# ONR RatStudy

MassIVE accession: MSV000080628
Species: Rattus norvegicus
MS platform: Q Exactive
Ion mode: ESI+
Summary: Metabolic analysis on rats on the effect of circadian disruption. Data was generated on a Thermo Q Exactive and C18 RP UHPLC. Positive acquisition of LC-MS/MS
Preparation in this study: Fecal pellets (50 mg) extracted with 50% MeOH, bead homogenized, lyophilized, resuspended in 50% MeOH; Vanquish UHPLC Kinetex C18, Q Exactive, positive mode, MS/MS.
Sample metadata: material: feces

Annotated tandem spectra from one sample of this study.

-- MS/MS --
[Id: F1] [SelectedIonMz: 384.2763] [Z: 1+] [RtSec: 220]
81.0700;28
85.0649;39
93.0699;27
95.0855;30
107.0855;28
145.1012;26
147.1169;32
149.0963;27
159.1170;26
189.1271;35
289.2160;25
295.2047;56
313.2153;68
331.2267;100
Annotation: Ion C21H38NO5+, likely [M+NH4]+ of C21H34O5; structure open. Likely class: Steroids and steroid derivatives.
Annotated peaks: 81.0700 C6H9+; 85.0649 C5H9O+; 93.0699 C7H9+; 95.0855 C7H11+; 107.0855 C8H11+; 145.1012 C11H13+; 147.1169 C11H15+; 149.0963 C10H13O+; 159.1170 C12H15+; 189.1271 C13H17O+ (loss of C8H21NO4); 289.2160 C19H29O2+ (loss of C2H9NO3); 295.2047 C21H27O+ (loss of H11NO4); 313.2153 C21H29O2+ (loss of H9NO3); 331.2267 C21H31O3+ (loss of 2 H2O + NH3)

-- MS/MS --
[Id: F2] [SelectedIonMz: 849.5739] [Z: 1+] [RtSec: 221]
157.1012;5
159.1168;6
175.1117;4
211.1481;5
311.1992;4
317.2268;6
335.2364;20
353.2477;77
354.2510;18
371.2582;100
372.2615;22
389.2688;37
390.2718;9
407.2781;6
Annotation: The ion is C48H81O12+. Likely class: Steroids and steroid derivatives.
Annotated peaks: 157.1012 C12H13+; 159.1168 C12H15+; 211.1481 C16H19+; 311.1992 C21H27O2+; 317.2268 C24H29+; 335.2364 C24H31O+; 353.2477 C24H33O2+; 371.2582 C24H35O3+; 389.2688 C24H37O4+; 407.2781 C24H39O5+
Candidates for C24H40O6 [2M+H]+, with the chance of each: 30% CC(CCC(=O)O)C1CCC2C3C(O)C(O)C4CC(O)CCC4(C)C3CC(O)C12C; 7% 1beta-Hydroxycholic acid, CC(CCC(=O)O)C1CCC2C3C(O)CC4CC(O)CC(O)C4(C)C3CC(O)C12C; 6% 2b-Hydroxycholate, CC(CCC(=O)O)C1CCC2C3C(O)CC4CC(O)C(O)CC4(C)C3CC(O)C12C; 4% CC(CCC(=O)O)C1CCC2C3C(O)CC4(O)CC(O)CCC4(C)C3CC(O)C12C; 53% other

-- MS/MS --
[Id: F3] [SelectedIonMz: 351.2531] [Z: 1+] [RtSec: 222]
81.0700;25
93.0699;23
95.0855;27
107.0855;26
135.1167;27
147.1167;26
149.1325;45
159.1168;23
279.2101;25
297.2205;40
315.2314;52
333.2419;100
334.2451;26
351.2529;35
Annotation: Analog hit: Alfaxalone | CC(=O)C1CCC2C3CCC4CC(O)CCC4(C)C3C(=O)CC12C | [M+H]+ | delta +18.0106 | +H2O. That gives C21H35O4+. The formula is firmer than the structure.
Annotated peaks: 81.0700 C6H9+; 93.0699 C7H9+; 95.0855 C7H11+; 107.0855 C8H11+; 135.1167 C10H15+; 147.1167 C11H15+; 149.1325 C11H17+; 159.1168 C12H15+ (loss of C9H20O4); 279.2101 C21H27+ (loss of H8O4); 297.2205 C21H29O+ (loss of 3 H2O); 315.2314 C21H31O2+ (loss of 2 H2O); 333.2419 C21H33O3+ (loss of H2O); 351.2529 C21H35O4+ (precursor)

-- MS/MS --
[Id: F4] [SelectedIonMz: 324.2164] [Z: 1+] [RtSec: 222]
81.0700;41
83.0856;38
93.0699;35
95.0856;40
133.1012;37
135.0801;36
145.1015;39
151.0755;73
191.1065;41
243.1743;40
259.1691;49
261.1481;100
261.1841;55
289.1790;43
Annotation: The ion is C18H30NO4+.
Annotated peaks: 81.0700 C6H9+; 83.0856 C6H11+; 93.0699 C7H9+; 95.0856 C7H11+; 133.1012 C10H13+ (loss of C8H17NO4); 135.0801 C9H11O+ (loss of C9H19NO3); 145.1015 C11H13+ (loss of C7H17NO4); 151.0755 C9H11O2+ (loss of C9H19NO2); 191.1065 C12H15O2+ (loss of C6H15NO2); 243.1743 C17H23O+ (loss of CH7NO3); 259.1691 C17H23O2+ (loss of CH7NO2); 261.1481 C16H21O3+ (loss of C2H9NO); 261.1841 C17H25O2+ (loss of CH5NO2); 289.1790 C18H25O3+ (loss of H2O + NH3)

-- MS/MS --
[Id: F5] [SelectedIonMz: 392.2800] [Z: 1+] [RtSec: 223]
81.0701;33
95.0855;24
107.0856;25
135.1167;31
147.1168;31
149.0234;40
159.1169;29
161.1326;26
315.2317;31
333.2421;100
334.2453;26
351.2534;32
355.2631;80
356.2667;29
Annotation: The ion is C23H38NO4+. Likely class: Steroids and steroid derivatives.
Annotated peaks: 81.0701 C6H9+; 95.0855 C7H11+; 107.0856 C8H11+; 135.1167 C10H15+; 147.1168 C11H15+; 149.0234 C8H5O3+; 159.1169 C12H15+; 161.1326 C12H17+; 315.2317 C21H31O2+ (loss of C2H7NO2); 333.2421 C21H33O3+ (loss of C2H5NO); 351.2534 C21H35O4+ (loss of C2H3N)

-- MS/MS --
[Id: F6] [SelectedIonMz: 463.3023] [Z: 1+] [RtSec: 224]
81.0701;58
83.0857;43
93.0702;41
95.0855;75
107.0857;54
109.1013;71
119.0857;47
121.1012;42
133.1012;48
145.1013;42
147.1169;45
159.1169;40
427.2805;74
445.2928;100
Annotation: The ion is C27H43O6+.
Annotated peaks: 81.0701 C6H9+; 83.0857 C6H11+; 93.0702 C7H9+; 95.0855 C7H11+; 107.0857 C8H11+; 109.1013 C8H13+; 119.0857 C9H11+; 133.1012 C10H13+; 145.1013 C11H13+; 147.1169 C11H15+; 159.1169 C12H15+; 445.2928 C27H41O5+ (loss of H2O)

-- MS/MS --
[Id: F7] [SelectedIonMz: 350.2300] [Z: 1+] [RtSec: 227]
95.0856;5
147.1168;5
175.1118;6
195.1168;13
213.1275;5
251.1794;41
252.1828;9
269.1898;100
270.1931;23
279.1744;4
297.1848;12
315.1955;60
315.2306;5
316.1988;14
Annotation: Ion C20H32NO4+, likely [M+NH4]+ of C20H28O4; structure open.
Annotated peaks: 95.0856 C7H11+; 147.1168 C11H15+; 175.1118 C12H15O+ (loss of C8H17NO3); 251.1794 C19H23+ (loss of CH9NO4); 269.1898 C19H25O+ (loss of CH7NO3); 279.1744 C20H23O+ (loss of H9NO3); 297.1848 C20H25O2+ (loss of 2 H2O + NH3); 315.1955 C20H27O3+ (loss of H2O + NH3)

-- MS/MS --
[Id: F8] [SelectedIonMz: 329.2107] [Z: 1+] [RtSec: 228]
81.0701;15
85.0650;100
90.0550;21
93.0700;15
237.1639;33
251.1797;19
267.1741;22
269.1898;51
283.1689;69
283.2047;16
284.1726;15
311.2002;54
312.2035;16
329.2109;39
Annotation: The ion is C21H29O3+.
Annotated peaks: 81.0701 C6H9+; 85.0650 C5H9O+; 93.0700 C7H9+; 237.1639 C18H21+ (loss of C3H8O3); 251.1797 C19H23+ (loss of C2H6O3); 267.1741 C19H23O+ (loss of C2H6O2); 269.1898 C19H25O+ (loss of C2H4O2); 283.1689 C19H23O2+ (loss of C2H6O); 283.2047 C20H27O+ (loss of CH2O2); 311.2002 C21H27O2+ (loss of H2O); 329.2109 C21H29O3+ (precursor)

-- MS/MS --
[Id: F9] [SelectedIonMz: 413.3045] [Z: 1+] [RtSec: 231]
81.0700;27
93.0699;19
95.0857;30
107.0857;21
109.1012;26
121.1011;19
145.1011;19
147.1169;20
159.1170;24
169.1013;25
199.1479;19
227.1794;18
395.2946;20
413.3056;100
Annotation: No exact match. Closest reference: Dehydroeburicoic acid, C=C(CCC(C(=O)O)C1CCC2(C)C3=CCC4C(C)(CCC(O)C4(C)C)C3=CCC12C)C(C)C ([M+H]+ 469.3676), shifted by -56.0626 (-C4H8). Ion C27H41O3+, neutral C27H40O3. The formula is firmer than the structure.
Annotated peaks: 81.0700 C6H9+; 93.0699 C7H9+; 95.0857 C7H11+; 107.0857 C8H11+; 109.1012 C8H13+; 145.1011 C11H13+; 147.1169 C11H15+; 159.1170 C12H15+; 169.1013 C13H13+; 199.1479 C15H19+; 227.1794 C17H23+ (loss of C10H18O3); 413.3056 C27H41O3+ (precursor)

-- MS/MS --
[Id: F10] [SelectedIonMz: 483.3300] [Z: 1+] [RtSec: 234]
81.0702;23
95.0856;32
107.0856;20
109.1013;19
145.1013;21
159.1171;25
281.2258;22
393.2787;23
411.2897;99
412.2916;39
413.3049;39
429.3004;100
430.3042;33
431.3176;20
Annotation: Level 3: related to the [M+H]+ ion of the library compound, CC(CCC(O)CCO)C1CCC2C3C(O)CC4CC(O)CCC4(C)C3CC(O)C12C, with +CO2 (+43.9898 Da). Formula C27H46O7, [M+H]+. The link is tentative.
Annotated peaks: 95.0856 C7H11+; 107.0856 C8H11+; 109.1013 C8H13+; 145.1013 C11H13+; 159.1171 C12H15+; 393.2787 C27H37O2+ (loss of H10O5); 411.2897 C27H39O3+ (loss of H8O4); 429.3004 C27H41O4+ (loss of 3 H2O)

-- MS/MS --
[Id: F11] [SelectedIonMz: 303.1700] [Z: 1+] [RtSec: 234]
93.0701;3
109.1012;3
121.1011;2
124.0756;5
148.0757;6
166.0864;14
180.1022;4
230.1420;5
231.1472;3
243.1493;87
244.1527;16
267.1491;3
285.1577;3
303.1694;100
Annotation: The ion is C17H23N2O3+. Likely class: Tetrapyrroles and derivatives.
Annotated peaks: 124.0756 C7H10NO+ (loss of C10H13NO2); 148.0757 C9H10NO+ (loss of C8H13NO2); 166.0864 C9H12NO2+ (loss of C8H11NO); 180.1022 C10H14NO2+ (loss of C7H9NO); 243.1493 C15H19N2O+ (loss of C2H4O2); 303.1694 C17H23N2O3+ (precursor)

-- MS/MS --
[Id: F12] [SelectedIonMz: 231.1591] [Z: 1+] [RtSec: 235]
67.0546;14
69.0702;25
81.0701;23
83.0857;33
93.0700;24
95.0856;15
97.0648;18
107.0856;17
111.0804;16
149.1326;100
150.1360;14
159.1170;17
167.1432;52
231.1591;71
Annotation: Ion C12H23O4+, likely [M+H]+ of C12H22O4; structure open. Likely class: Fatty Acyls.
Annotated peaks: 67.0546 C5H7+ (loss of C7H16O4); 69.0702 C5H9+ (loss of C7H14O4); 81.0701 C6H9+ (loss of C6H14O4); 83.0857 C6H11+ (loss of C6H12O4); 93.0700 C7H9+ (loss of C5H14O4); 95.0856 C7H11+ (loss of C5H12O4); 97.0648 C6H9O+ (loss of C6H14O3); 107.0856 C8H11+ (loss of C4H12O4); 111.0804 C7H11O+ (loss of C5H12O3); 149.1326 C11H17+ (loss of CH6O4); 159.1170 C12H15+ (loss of H8O4); 167.1432 C11H19O+ (loss of CH2O2 + H2O); 231.1591 C12H23O4+ (precursor)
Candidates for C12H22O4 [M+H]+, with the chance of each: 40% Dodecanedioic acid, O=C(O)CCCCCCCCCCC(=O)O; 60% other

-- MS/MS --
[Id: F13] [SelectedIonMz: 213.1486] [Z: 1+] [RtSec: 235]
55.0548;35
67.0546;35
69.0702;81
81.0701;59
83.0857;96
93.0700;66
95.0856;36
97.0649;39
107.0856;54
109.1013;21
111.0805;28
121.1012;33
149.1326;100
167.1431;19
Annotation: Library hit: Dodecanedioic acid; C12H22O4; [M+H-H2O]+; C(CCCCCCCCCC(=O)O)C(=O)O. Branching and double-bond position are not determined by this spectrum. (Lipids and lipid-like molecules > Fatty Acyls).
Annotated peaks: 55.0548 C4H7+ (loss of C8H14O3); 67.0546 C5H7+ (loss of C7H14O3); 69.0702 C5H9+ (loss of C7H12O3); 81.0701 C6H9+ (loss of C6H12O3); 83.0857 C6H11+ (loss of C6H10O3); 93.0700 C7H9+ (loss of C5H12O3); 95.0856 C7H11+ (loss of C5H10O3); 97.0649 C6H9O+ (loss of C6H12O2); 107.0856 C8H11+ (loss of C4H10O3); 109.1013 C8H13+ (loss of C4H8O3); 111.0805 C7H11O+ (loss of C5H10O2); 149.1326 C11H17+ (loss of CH2O2 + H2O); 167.1431 C11H19O+ (loss of CH2O2)

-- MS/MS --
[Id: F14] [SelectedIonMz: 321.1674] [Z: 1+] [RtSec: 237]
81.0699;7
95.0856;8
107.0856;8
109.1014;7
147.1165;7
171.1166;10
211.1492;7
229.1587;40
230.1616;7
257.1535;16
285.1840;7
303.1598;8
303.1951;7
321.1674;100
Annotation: Ion C18H25O5+, likely [M+H]+ of C18H24O5; structure open.
Annotated peaks: 81.0699 C6H9+; 95.0856 C7H11+; 107.0856 C8H11+; 109.1014 C8H13+; 147.1165 C11H15+ (loss of C7H10O5); 171.1166 C13H15+ (loss of C5H10O5); 211.1492 C16H19+ (loss of C2H6O5); 229.1587 C16H21O+ (loss of C2H4O4); 257.1535 C17H21O2+ (loss of CH2O2 + H2O); 303.1598 C18H23O4+ (loss of H2O); 321.1674 C18H25O5+ (precursor)

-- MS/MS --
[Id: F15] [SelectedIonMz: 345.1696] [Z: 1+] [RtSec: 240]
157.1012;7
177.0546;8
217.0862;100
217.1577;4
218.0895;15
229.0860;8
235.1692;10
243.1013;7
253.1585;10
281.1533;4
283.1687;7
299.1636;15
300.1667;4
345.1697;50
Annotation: Ion C20H25O5+, likely [M+H]+ of C20H24O5; structure open. Likely class: Prenol lipids.
Annotated peaks: 157.1012 C12H13+ (loss of C8H12O5); 177.0546 C10H9O3+ (loss of C10H16O2); 217.0862 C13H13O3+ (loss of C7H12O2); 229.0860 C14H13O3+ (loss of C6H12O2); 243.1013 C15H15O3+ (loss of C5H10O2); 253.1585 C18H21O+ (loss of C2H4O4); 283.1687 C19H23O2+ (loss of CH2O3); 299.1636 C19H23O3+ (loss of CH2O2); 345.1697 C20H25O5+ (precursor)
Candidates for C20H24O5 [M+H]+, with the chance of each: 19% CC(C(=O)O)c1ccc2c(c1)C(=O)CC1C(C)(C(=O)O)CCCC21C (in silico); 5% CC1(C(=O)O)CCCC2(C)C3=C(CCC12)C(=O)C1=C(CC3)C(=O)OC1; 76% other

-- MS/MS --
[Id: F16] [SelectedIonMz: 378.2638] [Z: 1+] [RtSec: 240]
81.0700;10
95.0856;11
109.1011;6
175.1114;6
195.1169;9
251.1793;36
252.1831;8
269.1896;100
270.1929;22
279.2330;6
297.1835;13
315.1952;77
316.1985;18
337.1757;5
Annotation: The ion is C22H36NO4+. Likely class: Prenol lipids.
Annotated peaks: 81.0700 C6H9+; 95.0856 C7H11+; 109.1011 C8H13+; 175.1114 C12H15O+; 195.1169 C15H15+ (loss of C7H21NO4); 251.1793 C19H23+ (loss of C3H13NO4); 269.1896 C19H25O+ (loss of C3H11NO3); 279.2330 C18H31O2+ (loss of C4H5NO2); 297.1835 C20H25O2+ (loss of C2H11NO2); 315.1952 C20H27O3+ (loss of C2H9NO)

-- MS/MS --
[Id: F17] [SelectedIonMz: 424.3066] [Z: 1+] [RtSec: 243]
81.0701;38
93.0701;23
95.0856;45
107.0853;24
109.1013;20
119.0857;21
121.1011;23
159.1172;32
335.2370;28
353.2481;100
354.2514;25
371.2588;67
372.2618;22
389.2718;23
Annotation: C24H38O5, [M+NH4]+: 3-Dehydrocholic acid or an isomer (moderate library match). CC(CCC(=O)O)C1CCC2C3C(O)CC4CC(=O)CCC4(C)C3CC(O)C12C. Belongs to Lipids and lipid-like molecules > Steroids and steroid derivatives.
Annotated peaks: 81.0701 C6H9+; 93.0701 C7H9+; 95.0856 C7H11+; 107.0853 C8H11+; 119.0857 C9H11+; 159.1172 C12H15+; 335.2370 C24H31O+ (loss of H11NO4); 353.2481 C24H33O2+ (loss of H9NO3); 371.2588 C24H35O3+ (loss of 2 H2O + NH3)

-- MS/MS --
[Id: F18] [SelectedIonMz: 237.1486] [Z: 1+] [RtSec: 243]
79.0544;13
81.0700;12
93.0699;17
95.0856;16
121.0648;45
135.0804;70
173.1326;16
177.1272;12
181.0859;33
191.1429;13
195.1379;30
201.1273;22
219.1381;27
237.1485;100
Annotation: The ion is C14H21O3+.
Annotated peaks: 79.0544 C6H7+ (loss of C8H14O3); 81.0700 C6H9+ (loss of C8H12O3); 93.0699 C7H9+ (loss of C7H12O3); 95.0856 C7H11+ (loss of C7H10O3); 121.0648 C8H9O+ (loss of C6H12O2); 135.0804 C9H11O+ (loss of C5H10O2); 173.1326 C13H17+ (loss of CH2O2 + H2O); 177.1272 C12H17O+ (loss of C2H4O2); 181.0859 C10H13O3+ (loss of C4H8); 191.1429 C13H19O+ (loss of CH2O2); 195.1379 C12H19O2+ (loss of C2H2O); 201.1273 C14H17O+ (loss of 2 H2O); 219.1381 C14H19O2+ (loss of H2O); 237.1485 C14H21O3+ (precursor)

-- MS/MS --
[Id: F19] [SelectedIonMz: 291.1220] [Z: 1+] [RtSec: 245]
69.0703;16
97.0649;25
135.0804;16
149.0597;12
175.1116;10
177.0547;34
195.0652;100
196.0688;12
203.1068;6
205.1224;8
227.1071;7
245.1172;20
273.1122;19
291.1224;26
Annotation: Ion C16H19O5+, likely [M+H]+ of C16H18O5; structure open.
Annotated peaks: 69.0703 C5H9+; 97.0649 C6H9O+ (loss of C10H10O4); 135.0804 C9H11O+ (loss of C7H8O4); 149.0597 C9H9O2+ (loss of C7H10O3); 175.1116 C12H15O+ (loss of C4H4O4); 177.0547 C10H9O3+ (loss of C6H10O2); 195.0652 C10H11O4+ (loss of C6H8O); 203.1068 C13H15O2+ (loss of C3H4O3); 205.1224 C13H17O2+ (loss of C3H2O3); 227.1071 C15H15O2+ (loss of CH2O2 + H2O); 245.1172 C15H17O3+ (loss of CH2O2); 273.1122 C16H17O4+ (loss of H2O); 291.1224 C16H19O5+ (precursor)

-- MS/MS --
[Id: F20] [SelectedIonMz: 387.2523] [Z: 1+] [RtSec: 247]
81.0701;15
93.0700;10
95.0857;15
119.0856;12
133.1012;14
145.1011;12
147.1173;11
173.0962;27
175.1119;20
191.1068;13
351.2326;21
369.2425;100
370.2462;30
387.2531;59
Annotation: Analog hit: Muricholic acid | CC(CCC(=O)O)C1CCC2C3C(O)C(O)C4CC(O)CCC4(C)C3CCC12C | [M+H-2H2O]+ | delta +13.9793 | +O -H2. That gives C24H35O4+. The link is tentative.
Annotated peaks: 81.0701 C6H9+; 93.0700 C7H9+; 95.0857 C7H11+; 119.0856 C9H11+; 133.1012 C10H13+; 145.1011 C11H13+; 147.1173 C11H15+; 173.0962 C12H13O+; 175.1119 C12H15O+; 191.1068 C12H15O2+ (loss of C12H20O2); 351.2326 C24H31O2+ (loss of 2 H2O); 369.2425 C24H33O3+ (loss of H2O); 387.2531 C24H35O4+ (precursor)

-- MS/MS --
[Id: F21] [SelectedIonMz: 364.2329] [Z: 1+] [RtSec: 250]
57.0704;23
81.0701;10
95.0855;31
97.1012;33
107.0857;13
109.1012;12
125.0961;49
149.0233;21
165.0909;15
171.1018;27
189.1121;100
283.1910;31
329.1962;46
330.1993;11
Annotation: Ion C17H34NO7+, likely [M+NH4]+ of C17H30O7; structure open.
Annotated peaks: 57.0704 C4H9+; 81.0701 C6H9+; 95.0855 C7H11+; 97.1012 C7H13+; 107.0857 C8H11+; 109.1012 C8H13+; 125.0961 C8H13O+; 149.0233 C8H5O3+; 165.0909 C10H13O2+ (loss of C7H21NO5); 171.1018 C9H15O3+ (loss of C8H19NO4); 189.1121 C9H17O4+ (loss of C8H17NO3); 283.1910 C16H27O4+ (loss of CH7NO3); 329.1962 C17H29O6+ (loss of H2O + NH3)

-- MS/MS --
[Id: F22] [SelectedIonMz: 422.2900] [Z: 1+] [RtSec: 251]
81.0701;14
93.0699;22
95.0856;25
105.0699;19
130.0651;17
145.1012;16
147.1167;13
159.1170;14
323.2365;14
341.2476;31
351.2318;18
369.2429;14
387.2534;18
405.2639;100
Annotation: Level 3: related to the [M+NH4]+ ion of 12-Ketolithocholic acid, CC(CCC(=O)O)C1CCC2C3CCC4CC(O)CCC4(C)C3CC(=O)C12C, with +O -H2 (+13.9793 Da). Likely C24H36O5, observed as [M+NH4]+. The scaffold is a hypothesis.
Annotated peaks: 81.0701 C6H9+; 93.0699 C7H9+; 95.0856 C7H11+; 105.0699 C8H9+; 145.1012 C11H13+; 147.1167 C11H15+; 159.1170 C12H15+; 323.2365 C23H31O+ (loss of CH9NO4); 351.2318 C24H31O2+ (loss of H9NO3); 369.2429 C24H33O3+ (loss of 2 H2O + NH3); 387.2534 C24H35O4+ (loss of H2O + NH3); 405.2639 C24H37O5+ (loss of NH3)

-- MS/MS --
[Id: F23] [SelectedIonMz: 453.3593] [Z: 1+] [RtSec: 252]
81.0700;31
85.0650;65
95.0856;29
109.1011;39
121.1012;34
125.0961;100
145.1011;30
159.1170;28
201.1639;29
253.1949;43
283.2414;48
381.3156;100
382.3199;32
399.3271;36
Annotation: Level 3: C27H48O5 | [M+H]+ | 5beta-Bufol or isomer | CC(CCCC(C)(O)CO)C1CCC2C3C(O)CC4CC(O)CCC4(C)C3CC(O)C12C Could also be CC(CO)C(O)CCC(C)C1CCC2C3C(O)CC4CC(O)CCC4(C)C3CC(O)C12C. Compound class: Steroids and steroid derivatives.
Annotated peaks: 95.0856 C7H11+; 109.1011 C8H13+; 145.1011 C11H13+; 159.1170 C12H15+; 201.1639 C15H21+; 381.3156 C27H41O+ (loss of H8O4); 399.3271 C27H43O2+ (loss of 3 H2O)

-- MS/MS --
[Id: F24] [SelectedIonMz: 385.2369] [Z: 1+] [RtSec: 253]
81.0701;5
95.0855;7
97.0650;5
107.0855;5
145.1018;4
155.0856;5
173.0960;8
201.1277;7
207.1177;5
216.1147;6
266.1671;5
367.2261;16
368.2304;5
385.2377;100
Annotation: The ion is C24H33O4+.
Annotated peaks: 81.0701 C6H9+; 95.0855 C7H11+; 97.0650 C6H9O+; 107.0855 C8H11+; 145.1018 C11H13+; 155.0856 C12H11+; 173.0960 C12H13O+; 201.1277 C14H17O+ (loss of C10H16O3); 207.1177 C16H15+ (loss of C8H18O4); 216.1147 C14H16O2+•; 266.1671 C19H22O+•; 367.2261 C24H31O3+ (loss of H2O); 385.2377 C24H33O4+ (precursor)

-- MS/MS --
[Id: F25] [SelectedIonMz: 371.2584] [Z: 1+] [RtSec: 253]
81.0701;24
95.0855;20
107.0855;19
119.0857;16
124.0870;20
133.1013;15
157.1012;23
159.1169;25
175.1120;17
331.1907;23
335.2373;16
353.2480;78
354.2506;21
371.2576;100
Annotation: Level 3: related to the [M+H-H2O]+ ion of ChenoDeoxyCholic acid, CC(CCC(=O)O)C1CCC2C3C(O)CC4CC(O)CCC4(C)C3CCC12C, with -H4 (-4.0313 Da). That gives C24H35O3+. The scaffold is a hypothesis.
Annotated peaks: 81.0701 C6H9+; 95.0855 C7H11+; 107.0855 C8H11+; 119.0857 C9H11+; 133.1013 C10H13+; 157.1012 C12H13+; 159.1169 C12H15+; 175.1120 C12H15O+ (loss of C12H20O2); 335.2373 C24H31O+ (loss of 2 H2O); 353.2480 C24H33O2+ (loss of H2O); 371.2576 C24H35O3+ (precursor)

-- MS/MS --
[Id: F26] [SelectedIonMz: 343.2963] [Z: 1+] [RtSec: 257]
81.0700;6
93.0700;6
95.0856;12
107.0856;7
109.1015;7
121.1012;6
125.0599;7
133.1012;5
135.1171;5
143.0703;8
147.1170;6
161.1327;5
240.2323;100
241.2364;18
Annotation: The ion is C19H39N2O3+.
Annotated peaks: 81.0700 C6H9+; 93.0700 C7H9+; 95.0856 C7H11+; 107.0856 C8H11+; 109.1015 C8H13+; 125.0599 C7H9O2+; 133.1012 C10H13+; 135.1171 C10H15+; 143.0703 C7H11O3+; 147.1170 C11H15+ (loss of C8H24N2O3); 161.1327 C12H17+ (loss of C7H22N2O3); 240.2323 C15H30NO+ (loss of C4H9NO2)

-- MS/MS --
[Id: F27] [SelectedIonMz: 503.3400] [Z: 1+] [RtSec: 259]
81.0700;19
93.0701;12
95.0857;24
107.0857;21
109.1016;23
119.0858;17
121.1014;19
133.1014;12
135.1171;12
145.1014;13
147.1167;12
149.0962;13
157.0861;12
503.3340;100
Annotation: The ion is C30H47O6+.
Annotated peaks: 81.0700 C6H9+; 93.0701 C7H9+; 95.0857 C7H11+; 107.0857 C8H11+; 109.1016 C8H13+; 119.0858 C9H11+; 133.1014 C10H13+; 135.1171 C10H15+; 145.1014 C11H13+; 147.1167 C11H15+; 149.0962 C10H13O+; 157.0861 C8H13O3+; 503.3340 C30H47O6+ (precursor)

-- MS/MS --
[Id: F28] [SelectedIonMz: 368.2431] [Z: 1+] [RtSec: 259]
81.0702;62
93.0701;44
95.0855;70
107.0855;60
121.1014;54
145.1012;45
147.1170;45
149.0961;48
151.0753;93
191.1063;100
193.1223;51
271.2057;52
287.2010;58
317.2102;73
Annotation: Ion C20H34NO5+, likely [M+NH4]+ of C20H30O5; structure open.
Annotated peaks: 81.0702 C6H9+; 93.0701 C7H9+; 95.0855 C7H11+; 107.0855 C8H11+; 145.1012 C11H13+; 147.1170 C11H15+; 149.0961 C10H13O+; 151.0753 C9H11O2+; 191.1063 C12H15O2+ (loss of C8H19NO3); 193.1223 C12H17O2+ (loss of C8H17NO3); 271.2057 C19H27O+ (loss of CH7NO4); 287.2010 C19H27O2+ (loss of CH7NO3)
Candidates for C20H30O5 [M+NH4]+, with the chance of each: 6% CC(C)C1(OO)C=C2C(=O)CC3C(C)(C(=O)O)CCCC3(C)C2CC1; 3% C=C1C(OO)CCC2C1(C)CCC(C)C2(C)CCC1=CC(=O)OC1O; 3% CC(C)C12CCC3(OO1)C(=CCC1C(C)(C(=O)O)CCCC13C)C2O; 3% CC1(C(=O)O)CCCC2(C)C1CCC1=CC3(C(C)(C)O)CCC12OO3; 85% other

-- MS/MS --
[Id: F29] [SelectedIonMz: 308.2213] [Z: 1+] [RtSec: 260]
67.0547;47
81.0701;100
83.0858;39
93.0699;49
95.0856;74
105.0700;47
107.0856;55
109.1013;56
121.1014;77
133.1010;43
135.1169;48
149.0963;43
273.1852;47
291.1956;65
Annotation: Best ion formula, uncertain: C18H30NO3+.
Annotated peaks: 67.0547 C5H7+; 81.0701 C6H9+; 83.0858 C6H11+; 93.0699 C7H9+; 95.0856 C7H11+; 105.0700 C8H9+; 107.0856 C8H11+; 109.1013 C8H13+ (loss of C10H17NO3); 133.1010 C10H13+ (loss of C8H17NO3); 135.1169 C10H15+ (loss of C8H15NO3); 149.0963 C10H13O+ (loss of C8H17NO2); 273.1852 C18H25O2+ (loss of H2O + NH3); 291.1956 C18H27O3+ (loss of NH3)

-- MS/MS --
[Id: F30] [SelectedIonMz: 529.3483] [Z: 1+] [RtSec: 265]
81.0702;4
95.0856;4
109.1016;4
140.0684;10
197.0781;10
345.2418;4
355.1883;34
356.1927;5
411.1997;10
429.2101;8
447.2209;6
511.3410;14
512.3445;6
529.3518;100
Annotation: Ion C30H50NaO6+, likely [M+Na]+ of C30H50O6; structure open.
Annotated peaks: 81.0702 C6H9+; 95.0856 C7H11+; 109.1016 C8H13+; 197.0781 C8H14NaO4+; 355.1883 C20H28NaO4+ (loss of C10H22O2); 511.3410 C30H48NaO5+ (loss of H2O); 529.3518 C30H50NaO6+ (precursor)

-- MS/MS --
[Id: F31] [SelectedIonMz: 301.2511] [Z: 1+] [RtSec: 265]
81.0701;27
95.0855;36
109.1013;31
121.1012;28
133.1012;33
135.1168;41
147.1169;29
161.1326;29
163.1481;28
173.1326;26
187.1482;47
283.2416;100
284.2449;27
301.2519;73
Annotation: The ion is C21H33O+. Likely class: Steroids and steroid derivatives.
Annotated peaks: 81.0701 C6H9+; 95.0855 C7H11+; 109.1013 C8H13+ (loss of C13H20O); 133.1012 C10H13+ (loss of C11H20O); 135.1168 C10H15+ (loss of C11H18O); 147.1169 C11H15+ (loss of C10H18O); 161.1326 C12H17+ (loss of C9H16O); 163.1481 C12H19+ (loss of C9H14O); 173.1326 C13H17+ (loss of C8H16O); 187.1482 C14H19+ (loss of C7H14O); 283.2416 C21H31+ (loss of H2O); 301.2519 C21H33O+ (precursor)

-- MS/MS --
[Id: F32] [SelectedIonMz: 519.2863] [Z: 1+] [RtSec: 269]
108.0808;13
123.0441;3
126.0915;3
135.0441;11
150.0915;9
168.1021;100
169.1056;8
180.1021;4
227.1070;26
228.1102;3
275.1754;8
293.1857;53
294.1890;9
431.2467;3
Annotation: Unknown.

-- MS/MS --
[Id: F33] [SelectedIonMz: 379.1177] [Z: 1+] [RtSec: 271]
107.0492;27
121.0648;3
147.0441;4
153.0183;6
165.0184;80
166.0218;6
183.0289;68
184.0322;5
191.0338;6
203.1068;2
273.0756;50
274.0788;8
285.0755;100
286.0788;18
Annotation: Ion C22H19O6+, likely [M+H]+ of C22H18O6; structure open. Likely class: Diarylheptanoids.
Annotated peaks: 107.0492 C7H7O+; 147.0441 C9H7O2+; 153.0183 C7H5O4+; 165.0184 C8H5O4+; 183.0289 C8H7O5+ (loss of C14H12O); 191.0338 C10H7O4+ (loss of C12H12O2); 273.0756 C15H13O5+ (loss of C7H6O); 285.0755 C16H13O5+ (loss of C6H6O)
Candidates for C22H18O6 [M+H]+, with the chance of each: 13% Phelligrin A, O=C1CC(c2ccc(O)cc2)Oc2cc(O)c(Cc3ccccc3O)c(O)c21; 4% O=C1CC(c2ccc(O)cc2)Oc2c(Cc3ccccc3O)c(O)cc(O)c21 (in silico); 83% other
